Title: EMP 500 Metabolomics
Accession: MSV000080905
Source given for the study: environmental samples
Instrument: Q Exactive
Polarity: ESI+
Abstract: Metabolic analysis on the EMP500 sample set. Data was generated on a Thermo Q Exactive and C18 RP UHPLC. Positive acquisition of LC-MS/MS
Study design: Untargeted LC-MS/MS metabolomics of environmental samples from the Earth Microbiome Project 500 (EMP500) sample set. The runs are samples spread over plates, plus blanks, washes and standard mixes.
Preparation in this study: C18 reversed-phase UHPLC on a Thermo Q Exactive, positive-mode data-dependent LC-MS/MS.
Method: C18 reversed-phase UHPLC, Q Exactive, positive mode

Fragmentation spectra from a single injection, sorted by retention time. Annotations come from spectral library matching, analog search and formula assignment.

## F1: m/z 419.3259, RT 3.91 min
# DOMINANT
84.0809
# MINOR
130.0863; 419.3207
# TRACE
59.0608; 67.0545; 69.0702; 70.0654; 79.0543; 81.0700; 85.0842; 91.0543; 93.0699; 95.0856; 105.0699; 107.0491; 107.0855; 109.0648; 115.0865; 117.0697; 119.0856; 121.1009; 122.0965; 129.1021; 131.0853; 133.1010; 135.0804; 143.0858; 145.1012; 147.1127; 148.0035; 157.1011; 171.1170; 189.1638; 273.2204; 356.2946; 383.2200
Level 3: related to FA 20:5 amide of lysine, with -C (-12.0000 Da). Formula C25H42N2O3, [M+H]+. The link is tentative.
Fragment ions: 356.2946: C24H38NO+ (loss of CH5NO2) | 273.2204: C19H29O+ | 189.1638: C14H21+ | 171.1170: C13H15+ | 157.1011: C12H13+ | 147.1127: C6H15N2O2+ | 145.1012: C11H13+ | 143.0858: C11H11+ | 133.1010: C10H13+ | 131.0853: C10H11+ | 130.0863: C6H12NO2+ | 129.1021: C6H13N2O+ | 121.1009: C9H13+ | 119.0856: C9H11+ | 117.0697: C9H9+ | 107.0855: C8H11+ | 105.0699: C8H9+ | 95.0856: C7H11+ | 93.0699: C7H9+ | 91.0543: C7H7+ | 84.0809: C5H10N+ | 81.0700: C6H9+ | 79.0543: C6H7+ | 69.0702: C5H9+ | 67.0545: C5H7+

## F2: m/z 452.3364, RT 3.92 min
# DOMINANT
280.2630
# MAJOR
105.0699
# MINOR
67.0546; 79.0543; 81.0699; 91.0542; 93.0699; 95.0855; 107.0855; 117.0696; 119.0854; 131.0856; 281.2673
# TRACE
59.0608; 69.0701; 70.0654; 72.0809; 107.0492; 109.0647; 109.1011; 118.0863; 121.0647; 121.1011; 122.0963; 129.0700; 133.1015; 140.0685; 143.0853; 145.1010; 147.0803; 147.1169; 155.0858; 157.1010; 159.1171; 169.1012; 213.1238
Ion formula probably C26H46NO5+. Estimated probability 0.56.
Fragment ions: 280.2630: C18H34NO+ | 169.1012: C13H13+ | 159.1171: C12H15+ | 157.1010: C12H13+ | 155.0858: C12H11+ | 147.1169: C11H15+ | 147.0803: C10H11O+ | 145.1010: C11H13+ | 143.0853: C11H11+ | 133.1015: C10H13+ | 131.0856: C10H11+ | 129.0700: C10H9+ | 122.0963: C8H12N+ | 121.1011: C9H13+ | 121.0647: C8H9O+ | 119.0854: C9H11+ | 118.0863: C5H12NO2+ | 117.0696: C9H9+ | 109.1011: C8H13+ | 109.0647: C7H9O+ | 107.0855: C8H11+ | 107.0492: C7H7O+ | 105.0699: C8H9+ | 95.0855: C7H11+ | 93.0699: C7H9+ | 91.0542: C7H7+ | 81.0699: C6H9+ | 79.0543: C6H7+ | 72.0809: C4H10N+ | 70.0654: C4H8N+ | 69.0701: C5H9+ | 67.0546: C5H7+

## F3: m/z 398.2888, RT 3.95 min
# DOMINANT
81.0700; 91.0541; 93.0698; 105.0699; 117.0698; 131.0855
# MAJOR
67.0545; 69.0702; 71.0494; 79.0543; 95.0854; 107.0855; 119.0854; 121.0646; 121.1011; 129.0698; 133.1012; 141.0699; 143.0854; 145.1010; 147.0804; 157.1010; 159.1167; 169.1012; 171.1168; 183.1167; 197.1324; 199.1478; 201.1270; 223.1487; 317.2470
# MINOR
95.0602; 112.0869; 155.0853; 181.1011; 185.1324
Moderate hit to Limaprost, CCCCC(C)CC(O)C=CC1C(O)CC(=O)C1CCCCC=CC(=O)O; C22H36O5 as [M+NH4]+. The formula is firmer than the structure.
Fragment ions: 183.1167: C14H15+ | 169.1012: C13H13+ | 159.1167: C12H15+ | 157.1010: C12H13+ | 155.0853: C12H11+ | 145.1010: C11H13+ | 143.0854: C11H11+ | 141.0699: C11H9+ | 133.1012: C10H13+ | 131.0855: C10H11+ | 129.0698: C10H9+ | 121.1011: C9H13+ | 121.0646: C8H9O+ | 119.0854: C9H11+ | 117.0698: C9H9+ | 107.0855: C8H11+ | 105.0699: C8H9+ | 95.0854: C7H11+ | 93.0698: C7H9+ | 91.0541: C7H7+ | 81.0700: C6H9+ | 79.0543: C6H7+ | 69.0702: C5H9+ | 67.0545: C5H7+

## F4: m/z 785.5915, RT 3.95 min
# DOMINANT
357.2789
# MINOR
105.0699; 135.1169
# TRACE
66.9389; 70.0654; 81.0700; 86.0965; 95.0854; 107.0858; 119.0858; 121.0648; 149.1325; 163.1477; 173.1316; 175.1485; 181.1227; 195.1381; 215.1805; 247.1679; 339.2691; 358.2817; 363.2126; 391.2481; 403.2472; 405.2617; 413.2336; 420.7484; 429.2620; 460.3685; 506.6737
The ion is C48H81O8+. Estimated probability 1.00.
Fragment ions: 429.2620: C26H37O5+ | 357.2789: C24H37O2+ | 339.2691: C24H35O+ | 195.1381: C12H19O2+ | 175.1485: C13H19+ | 135.1169: C10H15+ | 105.0699: C8H9+ | 95.0854: C7H11+ | 81.0700: C6H9+
Ranked candidates for C24H40O4 [2M+H]+: ChenoDeoxyCholic acid, CC(CCC(=O)O)C1CCC2C3C(O)CC4CC(O)CCC4(C)C3CCC12C: 0.30 | Hyodeoxycholic acid, CC(CCC(=O)O)C1CCC2C3CC(O)C4CC(O)CCC4(C)C3CCC12C: 0.07 | Deoxycholic acid, CC(CCC(=O)O)C1CCC2C3CCC4CC(O)CCC4(C)C3CC(O)C12C: 0.07 | CC(CCC(=O)O)C1CCC2C3CCC4CC(O)CCC4(C)C3C(O)CC12C: 0.07 | 1beta,3alpha-Dihydroxy-5beta-cholan-24-oic Acid, CC(CCC(=O)O)C1CCC2C3CCC4CC(O)CC(O)C4(C)C3CCC12C: 0.05 | not listed: 0.44

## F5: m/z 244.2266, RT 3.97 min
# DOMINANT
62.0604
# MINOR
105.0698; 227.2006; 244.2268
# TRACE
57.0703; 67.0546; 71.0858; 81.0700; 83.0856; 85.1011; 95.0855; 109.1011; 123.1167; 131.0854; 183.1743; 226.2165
[M+H]+ of N-lauroylethanolamine (C14H29NO2); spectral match. CCCCCCCCCCCC(=O)NCCO Lipid shorthand: NAE 12:0. The spectrum does not place double bonds or branches.
Fragment ions: 244.2268: C14H30NO2+ (precursor) | 227.2006: C14H27O2+ (loss of NH3) | 226.2165: C14H28NO+ (loss of H2O) | 183.1743: C12H23O+ (loss of C2H7NO) | 109.1011: C8H13+ | 95.0855: C7H11+ | 81.0700: C6H9+ | 71.0858: C5H11+ | 67.0546: C5H7+ | 62.0604: C2H8NO+ | 57.0703: C4H9+

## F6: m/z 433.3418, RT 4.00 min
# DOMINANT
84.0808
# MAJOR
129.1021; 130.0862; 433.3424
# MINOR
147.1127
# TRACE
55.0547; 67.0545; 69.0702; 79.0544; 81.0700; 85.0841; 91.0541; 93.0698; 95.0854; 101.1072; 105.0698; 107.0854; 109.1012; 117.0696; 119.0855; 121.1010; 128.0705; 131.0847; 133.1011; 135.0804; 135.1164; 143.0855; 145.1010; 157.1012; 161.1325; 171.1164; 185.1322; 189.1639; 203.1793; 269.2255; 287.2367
Lipid FA 20:4 amide of lysine (C26H44N2O3, [M+H]+), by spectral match. The chain is known only by its carbons and double bonds.
Fragment ions: 433.3424: C26H45N2O3+ (precursor) | 287.2367: C20H31O+ | 269.2255: C20H29+ | 203.1793: C15H23+ | 189.1639: C14H21+ | 185.1322: C14H17+ | 171.1164: C13H15+ | 161.1325: C12H17+ | 157.1012: C12H13+ | 147.1127: C6H15N2O2+ | 145.1010: C11H13+ | 143.0855: C11H11+ | 135.1164: C10H15+ | 135.0804: C9H11O+ | 133.1011: C10H13+ | 131.0847: C10H11+ | 130.0862: C6H12NO2+ | 129.1021: C6H13N2O+ | 128.0705: C6H10NO2+ | 121.1010: C9H13+ | 119.0855: C9H11+ | 117.0696: C9H9+ | 109.1012: C8H13+ | 107.0854: C8H11+ | 105.0698: C8H9+ | 101.1072: C5H13N2+ | 95.0854: C7H11+ | 93.0698: C7H9+ | 91.0541: C7H7+ | 84.0808: C5H10N+ | 81.0700: C6H9+ | 79.0544: C6H7+ | 69.0702: C5H9+ | 67.0545: C5H7+ | 55.0547: C4H7+

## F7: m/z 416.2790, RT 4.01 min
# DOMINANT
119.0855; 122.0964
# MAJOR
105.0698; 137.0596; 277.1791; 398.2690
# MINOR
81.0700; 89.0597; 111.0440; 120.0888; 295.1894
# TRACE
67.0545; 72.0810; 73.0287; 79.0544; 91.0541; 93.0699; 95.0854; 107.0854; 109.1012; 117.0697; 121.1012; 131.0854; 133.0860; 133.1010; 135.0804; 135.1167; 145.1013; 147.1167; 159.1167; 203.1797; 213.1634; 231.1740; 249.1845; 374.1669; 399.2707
The ion is C25H38NO4+. Estimated probability 0.98.
Fragment ions: 398.2690: C25H36NO3+ (loss of H2O) | 295.1894: C17H27O4+ | 277.1791: C17H25O3+ | 249.1845: C16H25O2+ | 231.1740: C16H23O+ | 213.1634: C16H21+ | 203.1797: C15H23+ | 159.1167: C12H15+ | 147.1167: C11H15+ | 145.1013: C11H13+ | 137.0596: C8H9O2+ | 135.1167: C10H15+ | 135.0804: C9H11O+ | 133.1010: C10H13+ | 131.0854: C10H11+ | 122.0964: C8H12N+ | 121.1012: C9H13+ | 119.0855: C9H11+ | 117.0697: C9H9+ | 111.0440: C6H7O2+ | 109.1012: C8H13+ | 107.0854: C8H11+ | 105.0698: C8H9+ | 95.0854: C7H11+ | 93.0699: C7H9+ | 91.0541: C7H7+ | 81.0700: C6H9+ | 79.0544: C6H7+ | 73.0287: C3H5O2+ | 72.0810: C4H10N+ | 67.0545: C5H7+

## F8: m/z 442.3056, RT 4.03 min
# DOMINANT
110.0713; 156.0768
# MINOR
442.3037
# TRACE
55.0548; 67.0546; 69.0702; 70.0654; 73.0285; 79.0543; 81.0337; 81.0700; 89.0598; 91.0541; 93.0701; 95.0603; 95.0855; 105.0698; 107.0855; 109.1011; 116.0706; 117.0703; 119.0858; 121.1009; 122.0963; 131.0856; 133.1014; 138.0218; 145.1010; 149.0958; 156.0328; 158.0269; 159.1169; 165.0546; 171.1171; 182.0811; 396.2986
Tentative: FA 20:4 amide of histidine (C26H39N3O3, [M+H]+). Could also be *NC(Cc1ncc[nH]1)C(=O)O with * = one 20:4 acyl chain.
Fragment ions: 442.3037: C26H40N3O3+ (precursor) | 182.0811: C9H12NO3+ | 156.0768: C6H10N3O2+ | 122.0963: C8H12N+ | 121.1009: C9H13+ | 119.0858: C9H11+ | 110.0713: C5H8N3+ | 109.1011: C8H13+ | 107.0855: C8H11+ | 105.0698: C8H9+ | 95.0855: C7H11+ | 95.0603: C5H7N2+ | 93.0701: C7H9+ | 91.0541: C7H7+ | 81.0700: C6H9+ | 79.0543: C6H7+ | 70.0654: C4H8N+ | 69.0702: C5H9+ | 67.0546: C5H7+

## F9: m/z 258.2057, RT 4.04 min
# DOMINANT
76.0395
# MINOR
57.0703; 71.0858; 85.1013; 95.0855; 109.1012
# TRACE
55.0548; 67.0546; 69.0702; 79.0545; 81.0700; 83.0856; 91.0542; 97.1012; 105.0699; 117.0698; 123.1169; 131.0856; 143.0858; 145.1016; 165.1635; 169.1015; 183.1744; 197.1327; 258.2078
Putatively N-Lauroylglycine (C14H27NO3, [M+H]+): CCCCCCCCCCCC(=O)NCC(=O)O Chain isomers are possible.
Fragment ions: 258.2078: C14H28NO3+ (precursor) | 123.1169: C9H15+ | 109.1012: C8H13+ | 97.1012: C7H13+ | 95.0855: C7H11+ | 85.1013: C6H13+ | 83.0856: C6H11+ | 81.0700: C6H9+ | 79.0545: C6H7+ | 76.0395: C2H6NO2+ | 71.0858: C5H11+ | 69.0702: C5H9+ | 67.0546: C5H7+ | 57.0703: C4H9+ | 55.0548: C4H7+

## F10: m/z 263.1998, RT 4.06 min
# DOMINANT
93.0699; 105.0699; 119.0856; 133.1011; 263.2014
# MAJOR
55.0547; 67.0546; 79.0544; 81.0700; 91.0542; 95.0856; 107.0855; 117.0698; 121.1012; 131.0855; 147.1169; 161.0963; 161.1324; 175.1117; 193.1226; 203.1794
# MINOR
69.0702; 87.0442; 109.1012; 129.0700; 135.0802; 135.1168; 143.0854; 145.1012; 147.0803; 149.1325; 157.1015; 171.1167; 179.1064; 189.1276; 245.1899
The ion is C17H27O2+. Estimated probability 1.00.
Fragment ions: 263.2014: C17H27O2+ (precursor) | 245.1899: C17H25O+ (loss of H2O) | 203.1794: C15H23+ (loss of C2H4O2) | 193.1226: C12H17O2+ (loss of C5H10) | 189.1276: C13H17O+ (loss of C4H10O) | 179.1064: C11H15O2+ (loss of C6H12) | 175.1117: C12H15O+ (loss of C5H12O) | 161.1324: C12H17+ | 161.0963: C11H13O+ | 149.1325: C11H17+ | 147.1169: C11H15+ | 147.0803: C10H11O+ | 145.1012: C11H13+ | 143.0854: C11H11+ | 135.1168: C10H15+ | 135.0802: C9H11O+ | 133.1011: C10H13+ | 131.0855: C10H11+ | 129.0700: C10H9+ | 121.1012: C9H13+ | 119.0856: C9H11+ | 117.0698: C9H9+ | 109.1012: C8H13+ | 107.0855: C8H11+ | 105.0699: C8H9+ | 95.0856: C7H11+ | 93.0699: C7H9+ | 91.0542: C7H7+ | 87.0442: C4H7O2+ | 81.0700: C6H9+ | 79.0544: C6H7+ | 69.0702: C5H9+ | 67.0546: C5H7+ | 55.0547: C4H7+

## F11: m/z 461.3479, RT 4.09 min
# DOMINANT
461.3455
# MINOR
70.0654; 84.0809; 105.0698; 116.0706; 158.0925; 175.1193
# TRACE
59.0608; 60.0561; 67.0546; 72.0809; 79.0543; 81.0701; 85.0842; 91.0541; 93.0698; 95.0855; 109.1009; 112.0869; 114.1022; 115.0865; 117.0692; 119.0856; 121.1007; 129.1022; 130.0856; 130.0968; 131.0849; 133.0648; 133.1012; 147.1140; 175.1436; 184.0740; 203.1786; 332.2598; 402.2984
Ion C26H45N4O3+; neutral C26H44N4O3, RDBE 7; structure open.
Fragment ions: 461.3455: C26H45N4O3+ (precursor) | 203.1786: C15H23+ | 184.0740: C10H8N4+• | 175.1436: C8H19N2O2+ | 175.1193: C6H15N4O2+ | 158.0925: C6H12N3O2+ | 133.1012: C10H13+ | 133.0648: C9H9O+ | 131.0849: C10H11+ | 130.0968: C5H12N3O+ | 130.0856: C6H12NO2+ | 129.1022: C6H13N2O+ | 121.1007: C9H13+ | 119.0856: C9H11+ | 117.0692: C9H9+ | 116.0706: C5H10NO2+ | 115.0865: C5H11N2O+ | 114.1022: C5H12N3+ | 112.0869: C5H10N3+ | 109.1009: C8H13+ | 105.0698: C8H9+ | 95.0855: C7H11+ | 93.0698: C7H9+ | 91.0541: C7H7+ | 84.0809: C5H10N+ | 81.0701: C6H9+ | 79.0543: C6H7+ | 72.0809: C4H10N+ | 70.0654: C4H8N+ | 67.0546: C5H7+ | 59.0608: C2H7N2+

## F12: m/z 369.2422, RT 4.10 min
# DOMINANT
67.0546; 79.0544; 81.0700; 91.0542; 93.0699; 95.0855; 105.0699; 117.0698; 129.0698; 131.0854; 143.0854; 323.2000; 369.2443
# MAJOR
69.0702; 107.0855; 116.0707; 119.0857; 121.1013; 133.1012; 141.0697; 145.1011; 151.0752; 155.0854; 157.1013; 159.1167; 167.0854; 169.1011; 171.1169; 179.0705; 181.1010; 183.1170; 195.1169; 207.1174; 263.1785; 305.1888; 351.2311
The ion is C24H33O3+. Estimated probability 1.00.
Fragment ions: 369.2443: C24H33O3+ (precursor) | 351.2311: C24H31O2+ (loss of H2O) | 323.2000: C22H27O2+ (loss of C2H6O) | 305.1888: C22H25O+ (loss of C2H8O2) | 263.1785: C20H23+ | 207.1174: C16H15+ | 195.1169: C15H15+ | 183.1170: C14H15+ | 181.1010: C14H13+ | 179.0705: C10H11O3+ | 171.1169: C13H15+ | 169.1011: C13H13+ | 167.0854: C13H11+ | 159.1167: C12H15+ | 157.1013: C12H13+ | 155.0854: C12H11+ | 151.0752: C9H11O2+ | 145.1011: C11H13+ | 143.0854: C11H11+ | 141.0697: C11H9+ | 133.1012: C10H13+ | 131.0854: C10H11+ | 129.0698: C10H9+ | 121.1013: C9H13+ | 119.0857: C9H11+ | 117.0698: C9H9+ | 107.0855: C8H11+ | 105.0699: C8H9+ | 95.0855: C7H11+ | 93.0699: C7H9+ | 91.0542: C7H7+ | 81.0700: C6H9+ | 79.0544: C6H7+ | 69.0702: C5H9+ | 67.0546: C5H7+

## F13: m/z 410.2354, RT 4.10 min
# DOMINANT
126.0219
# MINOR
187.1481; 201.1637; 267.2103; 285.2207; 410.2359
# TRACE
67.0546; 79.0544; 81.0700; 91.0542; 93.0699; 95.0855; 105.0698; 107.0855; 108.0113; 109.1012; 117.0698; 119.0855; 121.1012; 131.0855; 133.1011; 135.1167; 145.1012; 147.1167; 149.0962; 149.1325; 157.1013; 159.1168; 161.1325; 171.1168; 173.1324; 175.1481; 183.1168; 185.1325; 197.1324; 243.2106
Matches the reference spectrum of FA 20:5 amide of taurine: C22H35NO4S, ion [M+H]+.
Fragment ions: 410.2359: C22H36NO4S+ (precursor) | 285.2207: C20H29O+ | 267.2103: C20H27+ | 243.2106: C18H27+ | 201.1637: C15H21+ | 197.1324: C15H17+ | 187.1481: C14H19+ | 185.1325: C14H17+ | 183.1168: C14H15+ | 175.1481: C13H19+ | 173.1324: C13H17+ | 171.1168: C13H15+ | 161.1325: C12H17+ | 159.1168: C12H15+ | 157.1013: C12H13+ | 149.1325: C11H17+ | 149.0962: C10H13O+ | 147.1167: C11H15+ | 145.1012: C11H13+ | 135.1167: C10H15+ | 133.1011: C10H13+ | 131.0855: C10H11+ | 126.0219: C2H8NO3S+ | 121.1012: C9H13+ | 119.0855: C9H11+ | 117.0698: C9H9+ | 109.1012: C8H13+ | 107.0855: C8H11+ | 105.0698: C8H9+ | 95.0855: C7H11+ | 93.0699: C7H9+ | 91.0542: C7H7+ | 81.0700: C6H9+ | 79.0544: C6H7+

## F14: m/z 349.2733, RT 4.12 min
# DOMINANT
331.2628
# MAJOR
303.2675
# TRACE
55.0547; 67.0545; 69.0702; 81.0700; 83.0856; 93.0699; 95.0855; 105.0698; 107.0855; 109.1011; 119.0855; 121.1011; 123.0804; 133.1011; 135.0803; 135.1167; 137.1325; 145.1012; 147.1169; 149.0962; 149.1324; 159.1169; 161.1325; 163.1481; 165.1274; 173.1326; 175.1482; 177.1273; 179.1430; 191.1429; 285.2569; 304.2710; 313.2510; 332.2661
Level 3: related to the [M+H-H2O]+ ion of Prostaglandin A1, CCCCCC(O)C=CC1C=CC(=O)C1CCCCCCC(=O)O, with +C2H6 (+30.0470 Da). Ion formula C22H37O3+. The scaffold is a hypothesis.
Fragment ions: 331.2628: C22H35O2+ (loss of H2O) | 303.2675: C21H35O+ (loss of CH2O2) | 285.2569: C21H33+ (loss of CH2O2 + H2O) | 191.1429: C13H19O+ | 177.1273: C12H17O+ | 175.1482: C13H19+ | 173.1326: C13H17+ | 165.1274: C11H17O+ | 163.1481: C12H19+ | 161.1325: C12H17+ | 159.1169: C12H15+ | 149.1324: C11H17+ | 147.1169: C11H15+ | 145.1012: C11H13+ | 137.1325: C10H17+ | 135.1167: C10H15+ | 135.0803: C9H11O+ | 133.1011: C10H13+ | 123.0804: C8H11O+ | 121.1011: C9H13+ | 119.0855: C9H11+ | 109.1011: C8H13+ | 107.0855: C8H11+ | 105.0698: C8H9+ | 95.0855: C7H11+ | 93.0699: C7H9+ | 83.0856: C6H11+ | 81.0700: C6H9+ | 69.0702: C5H9+ | 67.0545: C5H7+ | 55.0547: C4H7+

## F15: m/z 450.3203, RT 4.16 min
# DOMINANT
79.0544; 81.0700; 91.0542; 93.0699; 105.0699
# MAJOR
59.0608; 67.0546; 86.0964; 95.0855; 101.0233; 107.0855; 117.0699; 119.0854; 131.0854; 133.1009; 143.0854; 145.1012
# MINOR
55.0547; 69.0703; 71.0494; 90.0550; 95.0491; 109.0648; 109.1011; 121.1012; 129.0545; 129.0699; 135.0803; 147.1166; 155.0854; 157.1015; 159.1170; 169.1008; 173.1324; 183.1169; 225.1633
The ion is C26H44NO5+. Estimated probability 1.00.
Fragment ions: 225.1633: C17H21+ | 183.1169: C14H15+ | 173.1324: C13H17+ | 169.1008: C13H13+ | 159.1170: C12H15+ | 157.1015: C12H13+ | 155.0854: C12H11+ | 147.1166: C11H15+ | 145.1012: C11H13+ | 143.0854: C11H11+ | 135.0803: C9H11O+ | 133.1009: C10H13+ | 131.0854: C10H11+ | 129.0699: C10H9+ | 129.0545: C6H9O3+ | 121.1012: C9H13+ | 119.0854: C9H11+ | 117.0699: C9H9+ | 109.1011: C8H13+ | 109.0648: C7H9O+ | 107.0855: C8H11+ | 105.0699: C8H9+ | 101.0233: C4H5O3+ | 95.0855: C7H11+ | 95.0491: C6H7O+ | 93.0699: C7H9+ | 91.0542: C7H7+ | 81.0700: C6H9+ | 79.0544: C6H7+ | 71.0494: C4H7O+ | 69.0703: C5H9+ | 67.0546: C5H7+ | 55.0547: C4H7+

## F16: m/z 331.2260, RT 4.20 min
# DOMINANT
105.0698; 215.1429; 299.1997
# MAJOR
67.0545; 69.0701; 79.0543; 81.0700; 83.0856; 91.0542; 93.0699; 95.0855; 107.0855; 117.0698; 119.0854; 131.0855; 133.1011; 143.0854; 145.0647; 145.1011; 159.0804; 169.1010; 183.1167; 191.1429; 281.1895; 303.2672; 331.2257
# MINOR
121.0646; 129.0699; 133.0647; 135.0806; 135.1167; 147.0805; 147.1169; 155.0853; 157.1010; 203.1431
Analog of 9-hydroxy-1,4a-dimethyl-7-propan-2-yl-2,3,4,9,10,10a-hexahydrophenanthrene-1-carboxylic acid (CC(C)c1ccc2c(c1)C(O)CC1C(C)(C(=O)O)CCCC21C); mass difference +14.0157, +CH2. That gives C21H30O3 ([M+H]+). Treat the relationship as a lead only.
Fragment ions: 331.2257: C21H31O3+ (precursor) | 203.1431: C14H19O+ | 183.1167: C14H15+ | 169.1010: C13H13+ | 159.0804: C11H11O+ | 157.1010: C12H13+ | 155.0853: C12H11+ | 147.1169: C11H15+ | 147.0805: C10H11O+ | 145.1011: C11H13+ | 145.0647: C10H9O+ | 143.0854: C11H11+ | 135.1167: C10H15+ | 135.0806: C9H11O+ | 133.1011: C10H13+ | 133.0647: C9H9O+ | 131.0855: C10H11+ | 129.0699: C10H9+ | 121.0646: C8H9O+ | 119.0854: C9H11+ | 117.0698: C9H9+ | 107.0855: C8H11+ | 105.0698: C8H9+ | 95.0855: C7H11+ | 93.0699: C7H9+ | 91.0542: C7H7+ | 83.0856: C6H11+ | 81.0700: C6H9+ | 79.0543: C6H7+ | 69.0701: C5H9+ | 67.0545: C5H7+

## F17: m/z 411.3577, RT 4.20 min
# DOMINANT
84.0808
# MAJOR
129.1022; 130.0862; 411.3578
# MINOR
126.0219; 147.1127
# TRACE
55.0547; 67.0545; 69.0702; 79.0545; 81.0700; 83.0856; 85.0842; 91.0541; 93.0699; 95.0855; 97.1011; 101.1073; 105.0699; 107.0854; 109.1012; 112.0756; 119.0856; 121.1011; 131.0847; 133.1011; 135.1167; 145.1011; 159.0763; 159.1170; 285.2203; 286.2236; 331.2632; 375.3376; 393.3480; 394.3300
C24H47N2O3+; most likely C24H46N2O3 as [M+H]+. No structure assigned. Estimated probability 0.98.
Fragment ions: 411.3578: C24H47N2O3+ (precursor) | 147.1127: C6H15N2O2+ | 130.0862: C6H12NO2+ | 129.1022: C6H13N2O+ | 95.0855: C7H11+ | 84.0808: C5H10N+ | 81.0700: C6H9+

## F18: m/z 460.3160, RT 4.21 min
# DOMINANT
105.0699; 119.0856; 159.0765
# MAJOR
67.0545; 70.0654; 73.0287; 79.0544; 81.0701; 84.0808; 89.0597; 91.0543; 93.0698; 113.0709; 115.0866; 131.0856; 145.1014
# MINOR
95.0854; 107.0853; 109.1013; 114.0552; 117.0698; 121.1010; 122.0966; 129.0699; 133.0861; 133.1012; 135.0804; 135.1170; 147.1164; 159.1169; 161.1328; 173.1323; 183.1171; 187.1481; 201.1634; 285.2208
Tentative: FA 20:5 amide of citrulline (C26H41N3O4, [M+H]+).
Fragment ions: 201.1634: C15H21+ | 187.1481: C14H19+ | 183.1171: C14H15+ | 173.1323: C13H17+ | 161.1328: C12H17+ | 159.1169: C12H15+ | 159.0765: C6H11N2O3+ | 147.1164: C11H15+ | 145.1014: C11H13+ | 135.1170: C10H15+ | 135.0804: C9H11O+ | 133.1012: C10H13+ | 131.0856: C10H11+ | 129.0699: C10H9+ | 121.1010: C9H13+ | 119.0856: C9H11+ | 117.0698: C9H9+ | 115.0866: C5H11N2O+ | 114.0552: C5H8NO2+ | 113.0709: C5H9N2O+ | 109.1013: C8H13+ | 107.0853: C8H11+ | 105.0699: C8H9+ | 95.0854: C7H11+ | 93.0698: C7H9+ | 91.0543: C7H7+ | 81.0701: C6H9+ | 79.0544: C6H7+ | 70.0654: C4H8N+ | 67.0545: C5H7+
